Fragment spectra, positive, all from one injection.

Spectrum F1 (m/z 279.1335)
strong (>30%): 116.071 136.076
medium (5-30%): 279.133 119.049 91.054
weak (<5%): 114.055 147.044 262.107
[M+H]+, C14H18N2O4, O=C(C(N)Cc1ccc(O)cc1)N1CCCC1C(=O)O, tyrosyl-proline [level 2]. Class: Organic acids and derivatives / Carboxylic acids and derivatives. Retention time: 0.8 min.
Annotated peaks: 279.133 C14H19N2O4+ (precursor); 262.107 C14H16NO4+ (NH3 lost); 147.044 C9H7O2+ (C5H12N2O2 lost); 136.076 C8H10NO+ tyrosine immonium; 119.049 C8H7O+ (C6H12N2O3 lost); 116.071 C5H10NO2+ from *N1CCCC1C(=O)O; 114.055 C5H8NO2+ from *N1CCCC1C(=O)O; 91.054 C7H7+ benzyl/tropylium

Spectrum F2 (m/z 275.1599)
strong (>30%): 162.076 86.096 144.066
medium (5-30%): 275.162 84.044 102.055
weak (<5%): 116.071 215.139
Composition C12H23N2O5+; not identified further. Confidence 1.00. Retention time: 1.5 min.
Annotated peaks: 275.162 C12H23N2O5+ (precursor); 162.076 C6H12NO4+ (C6H11NO lost); 144.066 C6H10NO3+ (C6H13NO2 lost); 102.055 C4H8NO2+ (C8H15NO3 lost); 86.096 C5H12N+ (C7H11NO5 lost); 84.044 C4H6NO+ (C8H17NO4 lost)

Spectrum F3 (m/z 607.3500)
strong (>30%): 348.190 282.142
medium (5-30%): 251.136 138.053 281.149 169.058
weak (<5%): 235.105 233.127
Unassigned. Retention time: 0.7 min.

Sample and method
Organism or sample type: Zea mays
Acquired on: Q-Exactive
Preparation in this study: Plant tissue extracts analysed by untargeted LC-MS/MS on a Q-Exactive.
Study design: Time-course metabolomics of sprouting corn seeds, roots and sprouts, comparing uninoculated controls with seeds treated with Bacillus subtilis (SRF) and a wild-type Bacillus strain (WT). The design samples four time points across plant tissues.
Material: seed
Treatment: uninoculated control
Time: time point T2
Dataset: Corn Time Laps II
